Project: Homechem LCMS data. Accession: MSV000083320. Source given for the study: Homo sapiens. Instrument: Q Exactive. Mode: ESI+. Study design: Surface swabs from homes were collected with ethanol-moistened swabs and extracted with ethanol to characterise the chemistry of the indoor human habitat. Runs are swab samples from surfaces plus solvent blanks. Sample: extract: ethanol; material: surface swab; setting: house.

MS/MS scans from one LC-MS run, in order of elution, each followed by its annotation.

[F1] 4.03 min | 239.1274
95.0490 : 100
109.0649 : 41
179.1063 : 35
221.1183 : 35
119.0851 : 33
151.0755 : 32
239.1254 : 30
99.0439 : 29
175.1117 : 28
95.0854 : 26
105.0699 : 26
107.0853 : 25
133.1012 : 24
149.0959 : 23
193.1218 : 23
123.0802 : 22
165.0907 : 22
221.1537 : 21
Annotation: Ion formula C13H19O4+; adduct and structure open.
Peak formulas, by exact mass: 239.1254 = C13H19O4+ precursor | 193.1218 = C12H17O2+ | 179.1063 = C11H15O2+ | 175.1117 = C12H15O+ | 165.0907 = C10H13O2+ | 151.0755 = C9H11O2+ | 149.0959 = C10H13O+ | 133.1012 = C10H13+ | 123.0802 = C8H11O+ | 119.0851 = C9H11+ | 109.0649 = C7H9O+ | 107.0853 = C8H11+ | 105.0699 = C8H9+ | 99.0439 = C5H7O2+ | 95.0854 = C7H11+ | 95.0490 = C6H7O+

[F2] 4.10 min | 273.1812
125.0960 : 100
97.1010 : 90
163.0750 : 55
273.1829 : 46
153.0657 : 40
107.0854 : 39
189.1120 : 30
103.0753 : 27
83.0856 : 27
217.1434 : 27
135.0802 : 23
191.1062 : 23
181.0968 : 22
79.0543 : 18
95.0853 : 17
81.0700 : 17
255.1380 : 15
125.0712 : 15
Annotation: Formula only (level 4): ion C13H25N2O4+; adduct uncertain.
Peak formulas, by exact mass: 273.1829 = C13H25N2O4+ precursor | 217.1434 = C11H21O4+ | 191.1062 = C12H15O2+ | 189.1120 = C9H17O4+ | 163.0750 = C10H11O2+ | 125.0712 = C6H9N2O+ | 107.0854 = C8H11+ | 103.0753 = C5H11O2+ | 97.1010 = C7H13+ | 95.0853 = C7H11+ | 83.0856 = C6H11+ | 81.0700 = C6H9+ | 79.0543 = C6H7+

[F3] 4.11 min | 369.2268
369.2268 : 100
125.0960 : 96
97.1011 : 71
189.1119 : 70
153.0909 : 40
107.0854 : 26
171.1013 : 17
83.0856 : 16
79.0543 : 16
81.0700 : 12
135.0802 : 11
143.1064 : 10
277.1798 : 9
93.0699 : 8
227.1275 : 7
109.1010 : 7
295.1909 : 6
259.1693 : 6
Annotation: Ion formula C20H33O6+; adduct and structure open.
Peak formulas, by exact mass: 369.2268 = C20H33O6+ precursor | 295.1909 = C17H27O4+ | 277.1798 = C17H25O3+ | 259.1693 = C17H23O2+ | 227.1275 = C12H19O4+ | 189.1119 = C9H17O4+ | 171.1013 = C9H15O3+ | 153.0909 = C9H13O2+ | 143.1064 = C8H15O2+ | 109.1010 = C8H13+ | 107.0854 = C8H11+ | 97.1011 = C7H13+ | 93.0699 = C7H9+ | 83.0856 = C6H11+ | 81.0700 = C6H9+ | 79.0543 = C6H7+

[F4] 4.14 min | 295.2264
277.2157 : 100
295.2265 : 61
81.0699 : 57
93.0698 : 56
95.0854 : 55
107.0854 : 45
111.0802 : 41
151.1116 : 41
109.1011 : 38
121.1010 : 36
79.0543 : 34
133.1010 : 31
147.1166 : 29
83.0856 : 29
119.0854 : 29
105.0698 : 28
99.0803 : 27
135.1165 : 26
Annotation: Ion formula C18H31O3+; adduct and structure open.
Peak formulas, by exact mass: 295.2265 = C18H31O3+ precursor | 277.2157 = C18H29O2+ | 151.1116 = C10H15O+ | 147.1166 = C11H15+ | 135.1165 = C10H15+ | 133.1010 = C10H13+ | 121.1010 = C9H13+ | 119.0854 = C9H11+ | 111.0802 = C7H11O+ | 109.1011 = C8H13+ | 107.0854 = C8H11+ | 105.0698 = C8H9+ | 99.0803 = C6H11O+ | 95.0854 = C7H11+ | 93.0698 = C7H9+ | 83.0856 = C6H11+ | 81.0699 = C6H9+ | 79.0543 = C6H7+

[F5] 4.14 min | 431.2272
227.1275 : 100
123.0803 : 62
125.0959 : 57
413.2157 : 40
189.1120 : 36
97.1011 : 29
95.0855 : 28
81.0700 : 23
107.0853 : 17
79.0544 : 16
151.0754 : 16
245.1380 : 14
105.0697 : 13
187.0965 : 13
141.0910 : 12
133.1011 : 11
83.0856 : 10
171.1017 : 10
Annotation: Ion formula C21H35O9+; adduct and structure open.
Peak formulas, by exact mass: 413.2157 = C21H33O8+ | 245.1380 = C12H21O5+ | 227.1275 = C12H19O4+ | 189.1120 = C9H17O4+ | 187.0965 = C9H15O4+ | 171.1017 = C9H15O3+ | 151.0754 = C9H11O2+ | 141.0910 = C8H13O2+ | 133.1011 = C10H13+ | 123.0803 = C8H11O+ | 107.0853 = C8H11+ | 105.0697 = C8H9+ | 97.1011 = C7H13+ | 95.0855 = C7H11+ | 83.0856 = C6H11+ | 81.0700 = C6H9+ | 79.0544 = C6H7+

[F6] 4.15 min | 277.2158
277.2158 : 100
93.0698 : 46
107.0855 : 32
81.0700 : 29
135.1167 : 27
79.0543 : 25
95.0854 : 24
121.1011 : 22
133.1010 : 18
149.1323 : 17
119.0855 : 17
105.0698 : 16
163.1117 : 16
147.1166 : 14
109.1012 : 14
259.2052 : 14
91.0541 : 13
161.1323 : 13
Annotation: Ion formula C18H29O2+; adduct and structure open.
Peak formulas, by exact mass: 277.2158 = C18H29O2+ precursor | 259.2052 = C18H27O+ | 163.1117 = C11H15O+ | 161.1323 = C12H17+ | 149.1323 = C11H17+ | 147.1166 = C11H15+ | 135.1167 = C10H15+ | 133.1010 = C10H13+ | 121.1011 = C9H13+ | 119.0855 = C9H11+ | 109.1012 = C8H13+ | 107.0855 = C8H11+ | 105.0698 = C8H9+ | 95.0854 = C7H11+ | 93.0698 = C7H9+ | 91.0541 = C7H7+ | 81.0700 = C6H9+ | 79.0543 = C6H7+

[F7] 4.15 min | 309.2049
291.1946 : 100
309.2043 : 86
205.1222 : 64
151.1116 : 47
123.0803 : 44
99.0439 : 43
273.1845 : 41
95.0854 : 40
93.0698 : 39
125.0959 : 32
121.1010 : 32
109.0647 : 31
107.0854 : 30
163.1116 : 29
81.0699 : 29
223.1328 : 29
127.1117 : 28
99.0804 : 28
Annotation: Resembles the [M+H-H2O]+ spectrum of FA 18:3;O2 (m/z 293.2111); the precursor differs by +O. That gives C18H29O4+. The scaffold is a hypothesis.
Peak formulas, by exact mass: 309.2043 = C18H29O4+ precursor | 291.1946 = C18H27O3+ | 223.1328 = C13H19O3+ | 205.1222 = C13H17O2+ | 163.1116 = C11H15O+ | 151.1116 = C10H15O+ | 123.0803 = C8H11O+ | 121.1010 = C9H13+ | 109.0647 = C7H9O+ | 107.0854 = C8H11+ | 99.0804 = C6H11O+ | 99.0439 = C5H7O2+ | 95.0854 = C7H11+ | 93.0698 = C7H9+ | 81.0699 = C6H9+

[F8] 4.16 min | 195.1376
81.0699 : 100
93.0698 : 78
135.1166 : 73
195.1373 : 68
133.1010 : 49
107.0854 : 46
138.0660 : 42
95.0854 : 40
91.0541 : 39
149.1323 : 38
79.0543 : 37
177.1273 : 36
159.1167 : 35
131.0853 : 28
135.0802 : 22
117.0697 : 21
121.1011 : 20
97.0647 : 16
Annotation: Ion formula C12H19O2+; adduct and structure open.
Peak formulas, by exact mass: 195.1373 = C12H19O2+ precursor | 177.1273 = C12H17O+ | 159.1167 = C12H15+ | 149.1323 = C11H17+ | 135.1166 = C10H15+ | 133.1010 = C10H13+ | 131.0853 = C10H11+ | 121.1011 = C9H13+ | 117.0697 = C9H9+ | 107.0854 = C8H11+ | 97.0647 = C6H9O+ | 95.0854 = C7H11+ | 93.0698 = C7H9+ | 91.0541 = C7H7+ | 81.0699 = C6H9+ | 79.0543 = C6H7+

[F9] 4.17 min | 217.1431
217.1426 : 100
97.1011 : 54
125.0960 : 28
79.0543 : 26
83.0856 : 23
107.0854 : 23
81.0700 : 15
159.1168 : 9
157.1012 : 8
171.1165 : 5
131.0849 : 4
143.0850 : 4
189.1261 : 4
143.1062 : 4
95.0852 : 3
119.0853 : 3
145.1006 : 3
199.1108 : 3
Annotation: Ion formula C11H21O4+; adduct and structure open. Possibly formed in the source.
Peak formulas, by exact mass: 217.1426 = C11H21O4+ precursor | 145.1006 = C11H13+ | 143.1062 = C8H15O2+ | 131.0849 = C10H11+ | 119.0853 = C9H11+ | 107.0854 = C8H11+ | 97.1011 = C7H13+ | 95.0852 = C7H11+ | 83.0856 = C6H11+ | 81.0700 = C6H9+ | 79.0543 = C6H7+

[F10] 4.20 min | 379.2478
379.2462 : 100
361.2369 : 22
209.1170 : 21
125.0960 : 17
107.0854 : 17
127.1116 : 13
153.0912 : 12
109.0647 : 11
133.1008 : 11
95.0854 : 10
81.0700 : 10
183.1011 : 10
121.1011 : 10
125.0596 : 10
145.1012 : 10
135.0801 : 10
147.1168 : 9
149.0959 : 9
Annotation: Tentative composition C22H35O5+.
Peak formulas, by exact mass: 379.2462 = C22H35O5+ precursor | 361.2369 = C22H33O4+ | 209.1170 = C12H17O3+ | 183.1011 = C10H15O3+ | 153.0912 = C9H13O2+ | 149.0959 = C10H13O+ | 147.1168 = C11H15+ | 145.1012 = C11H13+ | 133.1008 = C10H13+ | 127.1116 = C8H15O+ | 125.0596 = C7H9O2+ | 121.1011 = C9H13+ | 109.0647 = C7H9O+ | 107.0854 = C8H11+ | 95.0854 = C7H11+ | 81.0700 = C6H9+

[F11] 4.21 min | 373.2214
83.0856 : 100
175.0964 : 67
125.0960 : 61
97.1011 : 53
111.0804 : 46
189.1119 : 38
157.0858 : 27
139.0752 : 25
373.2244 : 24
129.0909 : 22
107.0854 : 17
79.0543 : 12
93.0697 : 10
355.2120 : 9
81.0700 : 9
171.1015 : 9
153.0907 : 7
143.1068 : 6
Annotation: Tentative composition C19H33O7+. This ion alone may not settle the call.
Peak formulas, by exact mass: 373.2244 = C19H33O7+ precursor | 355.2120 = C19H31O6+ | 189.1119 = C9H17O4+ | 175.0964 = C8H15O4+ | 171.1015 = C9H15O3+ | 157.0858 = C8H13O3+ | 153.0907 = C9H13O2+ | 143.1068 = C8H15O2+ | 139.0752 = C8H11O2+ | 129.0909 = C7H13O2+ | 111.0804 = C7H11O+ | 107.0854 = C8H11+ | 97.1011 = C7H13+ | 93.0697 = C7H9+ | 83.0856 = C6H11+ | 81.0700 = C6H9+ | 79.0543 = C6H7+

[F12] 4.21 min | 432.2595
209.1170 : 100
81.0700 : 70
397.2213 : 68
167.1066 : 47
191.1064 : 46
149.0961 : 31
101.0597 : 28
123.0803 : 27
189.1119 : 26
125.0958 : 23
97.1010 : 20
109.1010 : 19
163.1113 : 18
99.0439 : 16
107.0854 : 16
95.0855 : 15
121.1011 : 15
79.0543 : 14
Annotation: Ion C21H38NO8+, likely [M+NH4]+ of C21H34O8; structure open.
Peak formulas, by exact mass: 397.2213 = C21H33O7+ | 209.1170 = C12H17O3+ | 191.1064 = C12H15O2+ | 189.1119 = C9H17O4+ | 167.1066 = C10H15O2+ | 163.1113 = C11H15O+ | 149.0961 = C10H13O+ | 123.0803 = C8H11O+ | 121.1011 = C9H13+ | 109.1010 = C8H13+ | 107.0854 = C8H11+ | 101.0597 = C5H9O2+ | 99.0439 = C5H7O2+ | 97.1010 = C7H13+ | 95.0855 = C7H11+ | 81.0700 = C6H9+ | 79.0543 = C6H7+

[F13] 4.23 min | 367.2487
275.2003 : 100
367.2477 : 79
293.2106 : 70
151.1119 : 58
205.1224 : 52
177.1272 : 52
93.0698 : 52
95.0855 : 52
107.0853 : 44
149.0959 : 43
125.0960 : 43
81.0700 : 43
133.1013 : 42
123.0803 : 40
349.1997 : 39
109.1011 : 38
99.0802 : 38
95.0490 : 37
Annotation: Tentative composition C21H35O5+.
Peak formulas, by exact mass: 367.2477 = C21H35O5+ precursor | 293.2106 = C18H29O3+ | 275.2003 = C18H27O2+ | 205.1224 = C13H17O2+ | 177.1272 = C12H17O+ | 151.1119 = C10H15O+ | 149.0959 = C10H13O+ | 133.1013 = C10H13+ | 123.0803 = C8H11O+ | 109.1011 = C8H13+ | 107.0853 = C8H11+ | 99.0802 = C6H11O+ | 95.0855 = C7H11+ | 95.0490 = C6H7O+ | 93.0698 = C7H9+ | 81.0700 = C6H9+

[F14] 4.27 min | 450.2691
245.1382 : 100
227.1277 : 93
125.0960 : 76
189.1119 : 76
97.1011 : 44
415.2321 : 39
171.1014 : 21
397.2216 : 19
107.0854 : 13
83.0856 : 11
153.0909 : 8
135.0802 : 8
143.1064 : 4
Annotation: Tentative composition C21H40NO9+.
Peak formulas, by exact mass: 415.2321 = C21H35O8+ | 397.2216 = C21H33O7+ | 245.1382 = C12H21O5+ | 227.1277 = C12H19O4+ | 189.1119 = C9H17O4+ | 171.1014 = C9H15O3+ | 153.0909 = C9H13O2+ | 143.1064 = C8H15O2+ | 107.0854 = C8H11+ | 97.1011 = C7H13+ | 83.0856 = C6H11+

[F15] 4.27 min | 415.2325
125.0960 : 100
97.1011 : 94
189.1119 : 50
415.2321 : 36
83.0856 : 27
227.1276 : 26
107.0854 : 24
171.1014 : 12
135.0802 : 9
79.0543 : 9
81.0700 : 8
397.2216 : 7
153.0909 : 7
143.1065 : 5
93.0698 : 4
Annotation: Ion formula C21H35O8+; adduct and structure open.
Peak formulas, by exact mass: 415.2321 = C21H35O8+ precursor | 397.2216 = C21H33O7+ | 227.1276 = C12H19O4+ | 189.1119 = C9H17O4+ | 171.1014 = C9H15O3+ | 153.0909 = C9H13O2+ | 143.1065 = C8H15O2+ | 107.0854 = C8H11+ | 97.1011 = C7H13+ | 93.0698 = C7H9+ | 83.0856 = C6H11+ | 81.0700 = C6H9+ | 79.0543 = C6H7+

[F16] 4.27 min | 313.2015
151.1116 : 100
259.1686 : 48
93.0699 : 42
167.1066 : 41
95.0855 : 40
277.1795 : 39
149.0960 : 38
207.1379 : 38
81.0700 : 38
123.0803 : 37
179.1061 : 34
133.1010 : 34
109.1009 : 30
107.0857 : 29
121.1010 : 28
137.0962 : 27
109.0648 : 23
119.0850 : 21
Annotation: Ion formula C17H29O5+; adduct and structure open.
Peak formulas, by exact mass: 277.1795 = C17H25O3+ | 259.1686 = C17H23O2+ | 207.1379 = C13H19O2+ | 179.1061 = C11H15O2+ | 167.1066 = C10H15O2+ | 151.1116 = C10H15O+ | 149.0960 = C10H13O+ | 137.0962 = C9H13O+ | 133.1010 = C10H13+ | 123.0803 = C8H11O+ | 121.1010 = C9H13+ | 119.0850 = C9H11+ | 109.1009 = C8H13+ | 109.0648 = C7H9O+ | 107.0857 = C8H11+ | 95.0855 = C7H11+ | 93.0699 = C7H9+ | 81.0700 = C6H9+

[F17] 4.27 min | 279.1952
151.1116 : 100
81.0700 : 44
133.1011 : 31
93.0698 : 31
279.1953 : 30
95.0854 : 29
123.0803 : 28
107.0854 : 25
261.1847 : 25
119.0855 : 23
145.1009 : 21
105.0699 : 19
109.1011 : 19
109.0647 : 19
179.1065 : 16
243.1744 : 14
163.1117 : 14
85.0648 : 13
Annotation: Ion formula C17H27O3+; adduct and structure open.
Peak formulas, by exact mass: 279.1953 = C17H27O3+ precursor | 261.1847 = C17H25O2+ | 243.1744 = C17H23O+ | 179.1065 = C11H15O2+ | 163.1117 = C11H15O+ | 151.1116 = C10H15O+ | 145.1009 = C11H13+ | 133.1011 = C10H13+ | 123.0803 = C8H11O+ | 119.0855 = C9H11+ | 109.1011 = C8H13+ | 109.0647 = C7H9O+ | 107.0854 = C8H11+ | 105.0699 = C8H9+ | 95.0854 = C7H11+ | 93.0698 = C7H9+ | 85.0648 = C5H9O+ | 81.0700 = C6H9+

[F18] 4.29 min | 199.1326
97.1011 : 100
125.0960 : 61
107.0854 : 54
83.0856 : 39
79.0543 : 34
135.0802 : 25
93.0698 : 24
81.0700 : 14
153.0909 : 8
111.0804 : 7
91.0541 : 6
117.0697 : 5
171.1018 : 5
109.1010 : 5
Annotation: Ion formula C11H19O3+; adduct and structure open.
Peak formulas, by exact mass: 171.1018 = C9H15O3+ | 153.0909 = C9H13O2+ | 117.0697 = C9H9+ | 111.0804 = C7H11O+ | 109.1010 = C8H13+ | 107.0854 = C8H11+ | 97.1011 = C7H13+ | 93.0698 = C7H9+ | 91.0541 = C7H7+ | 83.0856 = C6H11+ | 81.0700 = C6H9+ | 79.0543 = C6H7+

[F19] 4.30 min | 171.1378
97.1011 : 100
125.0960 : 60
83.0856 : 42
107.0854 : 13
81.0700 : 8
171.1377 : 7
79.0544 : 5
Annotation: Ion formula C10H19O2+; adduct and structure open.
Peak formulas, by exact mass: 171.1377 = C10H19O2+ precursor | 107.0854 = C8H11+ | 97.1011 = C7H13+ | 83.0856 = C6H11+ | 81.0700 = C6H9+ | 79.0544 = C6H7+

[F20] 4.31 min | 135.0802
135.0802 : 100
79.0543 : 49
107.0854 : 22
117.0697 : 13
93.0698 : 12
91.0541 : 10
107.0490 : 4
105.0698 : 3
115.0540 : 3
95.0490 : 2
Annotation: Ion formula C9H11O+; adduct and structure open.
Peak formulas, by exact mass: 117.0697 = C9H9+ | 107.0854 = C8H11+ | 107.0490 = C7H7O+ | 105.0698 = C8H9+ | 95.0490 = C6H7O+ | 93.0698 = C7H9+ | 91.0541 = C7H7+ | 79.0543 = C6H7+

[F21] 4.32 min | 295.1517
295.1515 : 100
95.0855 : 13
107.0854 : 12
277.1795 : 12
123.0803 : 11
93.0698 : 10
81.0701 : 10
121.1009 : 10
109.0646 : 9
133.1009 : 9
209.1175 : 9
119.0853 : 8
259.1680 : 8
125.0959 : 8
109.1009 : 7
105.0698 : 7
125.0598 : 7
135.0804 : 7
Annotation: Ion formula C14H24NaO5+; adduct and structure open. This ion alone may not settle the call.
Peak formulas, by exact mass: 295.1515 = C14H24NaO5+ precursor | 209.1175 = C12H17O3+ | 133.1009 = C10H13+ | 125.0598 = C7H9O2+ | 123.0803 = C8H11O+ | 121.1009 = C9H13+ | 119.0853 = C9H11+ | 109.1009 = C8H13+ | 109.0646 = C7H9O+ | 107.0854 = C8H11+ | 105.0698 = C8H9+ | 95.0855 = C7H11+ | 93.0698 = C7H9+ | 81.0701 = C6H9+

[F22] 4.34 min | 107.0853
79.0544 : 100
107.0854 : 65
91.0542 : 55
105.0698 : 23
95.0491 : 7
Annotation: Ion formula C8H11+; adduct and structure open.
Peak formulas, by exact mass: 107.0854 = C8H11+ precursor | 91.0542 = C7H7+ | 79.0544 = C6H7+

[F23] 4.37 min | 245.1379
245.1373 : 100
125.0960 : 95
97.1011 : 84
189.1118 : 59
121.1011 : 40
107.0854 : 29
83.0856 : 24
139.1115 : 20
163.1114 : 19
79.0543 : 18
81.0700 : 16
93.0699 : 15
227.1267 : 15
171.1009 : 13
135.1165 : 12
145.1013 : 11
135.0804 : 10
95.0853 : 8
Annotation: Ion formula C12H21O5+; adduct and structure open. This ion alone may not settle the call.
Peak formulas, by exact mass: 245.1373 = C12H21O5+ precursor | 227.1267 = C12H19O4+ | 189.1118 = C9H17O4+ | 171.1009 = C9H15O3+ | 163.1114 = C11H15O+ | 145.1013 = C11H13+ | 139.1115 = C9H15O+ | 135.1165 = C10H15+ | 121.1011 = C9H13+ | 107.0854 = C8H11+ | 97.1011 = C7H13+ | 95.0853 = C7H11+ | 93.0699 = C7H9+ | 83.0856 = C6H11+ | 81.0700 = C6H9+ | 79.0543 = C6H7+

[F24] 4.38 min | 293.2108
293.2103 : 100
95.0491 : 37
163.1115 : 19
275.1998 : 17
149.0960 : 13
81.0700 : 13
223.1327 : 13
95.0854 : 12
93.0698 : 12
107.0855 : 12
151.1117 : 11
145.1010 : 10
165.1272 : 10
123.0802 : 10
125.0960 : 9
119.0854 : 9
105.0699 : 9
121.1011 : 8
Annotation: Ion formula C18H29O3+; adduct and structure open.
Peak formulas, by exact mass: 293.2103 = C18H29O3+ precursor | 275.1998 = C18H27O2+ | 223.1327 = C13H19O3+ | 165.1272 = C11H17O+ | 163.1115 = C11H15O+ | 151.1117 = C10H15O+ | 149.0960 = C10H13O+ | 145.1010 = C11H13+ | 123.0802 = C8H11O+ | 121.1011 = C9H13+ | 119.0854 = C9H11+ | 107.0855 = C8H11+ | 105.0699 = C8H9+ | 95.0854 = C7H11+ | 95.0491 = C6H7O+ | 93.0698 = C7H9+ | 81.0700 = C6H9+

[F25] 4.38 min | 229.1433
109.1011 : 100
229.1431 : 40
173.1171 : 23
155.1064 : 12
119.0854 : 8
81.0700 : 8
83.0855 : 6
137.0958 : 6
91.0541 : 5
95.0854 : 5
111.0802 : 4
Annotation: Ion formula C12H21O4+; adduct and structure open.
Peak formulas, by exact mass: 229.1431 = C12H21O4+ precursor | 173.1171 = C9H17O3+ | 155.1064 = C9H15O2+ | 137.0958 = C9H13O+ | 119.0854 = C9H11+ | 111.0802 = C7H11O+ | 109.1011 = C8H13+ | 95.0854 = C7H11+ | 91.0541 = C7H7+ | 83.0855 = C6H11+ | 81.0700 = C6H9+

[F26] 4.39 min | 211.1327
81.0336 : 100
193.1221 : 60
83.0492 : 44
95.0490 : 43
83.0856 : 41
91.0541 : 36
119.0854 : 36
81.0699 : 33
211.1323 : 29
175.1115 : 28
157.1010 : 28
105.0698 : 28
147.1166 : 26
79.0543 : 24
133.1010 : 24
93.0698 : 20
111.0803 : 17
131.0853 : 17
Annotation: Level 3: related to the [M+H-H2O]+ ion of Brassylic acid, O=C(O)CCCCCCCCCCCC(=O)O, with -CH4 (-16.0313 Da). Ion formula C12H19O3+. The scaffold is a hypothesis.
Peak formulas, by exact mass: 211.1323 = C12H19O3+ precursor | 193.1221 = C12H17O2+ | 175.1115 = C12H15O+ | 157.1010 = C12H13+ | 147.1166 = C11H15+ | 133.1010 = C10H13+ | 131.0853 = C10H11+ | 119.0854 = C9H11+ | 111.0803 = C7H11O+ | 105.0698 = C8H9+ | 95.0490 = C6H7O+ | 93.0698 = C7H9+ | 91.0541 = C7H7+ | 83.0856 = C6H11+ | 83.0492 = C5H7O+ | 81.0699 = C6H9+ | 81.0336 = C5H5O+ | 79.0543 = C6H7+

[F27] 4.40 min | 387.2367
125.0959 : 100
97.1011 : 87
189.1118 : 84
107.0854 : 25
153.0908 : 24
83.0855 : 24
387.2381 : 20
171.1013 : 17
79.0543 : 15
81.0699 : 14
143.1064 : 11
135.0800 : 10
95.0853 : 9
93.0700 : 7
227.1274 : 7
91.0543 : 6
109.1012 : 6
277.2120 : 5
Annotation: Ion formula C20H35O7+; adduct and structure open.
Peak formulas, by exact mass: 387.2381 = C20H35O7+ precursor | 227.1274 = C12H19O4+ | 189.1118 = C9H17O4+ | 171.1013 = C9H15O3+ | 153.0908 = C9H13O2+ | 143.1064 = C8H15O2+ | 109.1012 = C8H13+ | 107.0854 = C8H11+ | 97.1011 = C7H13+ | 95.0853 = C7H11+ | 93.0700 = C7H9+ | 91.0543 = C7H7+ | 83.0855 = C6H11+ | 81.0699 = C6H9+ | 79.0543 = C6H7+

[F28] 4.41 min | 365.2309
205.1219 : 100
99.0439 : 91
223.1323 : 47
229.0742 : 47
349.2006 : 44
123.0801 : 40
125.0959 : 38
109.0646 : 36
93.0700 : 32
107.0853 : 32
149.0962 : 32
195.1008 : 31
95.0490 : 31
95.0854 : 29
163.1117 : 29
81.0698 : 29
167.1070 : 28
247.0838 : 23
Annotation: Ion formula C21H33O5+; adduct and structure open.
Peak formulas, by exact mass: 349.2006 = C20H29O5+ | 223.1323 = C13H19O3+ | 205.1219 = C13H17O2+ | 195.1008 = C11H15O3+ | 167.1070 = C10H15O2+ | 163.1117 = C11H15O+ | 149.0962 = C10H13O+ | 123.0801 = C8H11O+ | 109.0646 = C7H9O+ | 107.0853 = C8H11+ | 99.0439 = C5H7O2+ | 95.0854 = C7H11+ | 95.0490 = C6H7O+ | 93.0700 = C7H9+ | 81.0698 = C6H9+

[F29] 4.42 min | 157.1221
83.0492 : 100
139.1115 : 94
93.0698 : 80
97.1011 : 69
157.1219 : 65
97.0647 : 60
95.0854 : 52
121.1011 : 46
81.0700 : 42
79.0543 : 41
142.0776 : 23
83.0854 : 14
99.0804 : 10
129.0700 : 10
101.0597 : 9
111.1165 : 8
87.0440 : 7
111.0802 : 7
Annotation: Ion C9H17O2+, likely [M+H]+ of C9H16O2; structure open.
Candidates for C9H16O2 [M+H]+, with the chance of each: Delta-nonalactone, CCCCC1CCCC(=O)O1: 0.42 | -Nonanolactone, CCCCCC1CCC(=O)O1: 0.08 | 4-Oxononanal, CCCCCC(=O)CCC=O: 0.03 | something else: 0.47
Peak formulas, by exact mass: 157.1219 = C9H17O2+ precursor | 139.1115 = C9H15O+ | 121.1011 = C9H13+ | 111.1165 = C8H15+ | 111.0802 = C7H11O+ | 101.0597 = C5H9O2+ | 99.0804 = C6H11O+ | 97.1011 = C7H13+ | 97.0647 = C6H9O+ | 95.0854 = C7H11+ | 93.0698 = C7H9+ | 87.0440 = C4H7O2+ | 83.0854 = C6H11+ | 83.0492 = C5H7O+ | 81.0700 = C6H9+ | 79.0543 = C6H7+
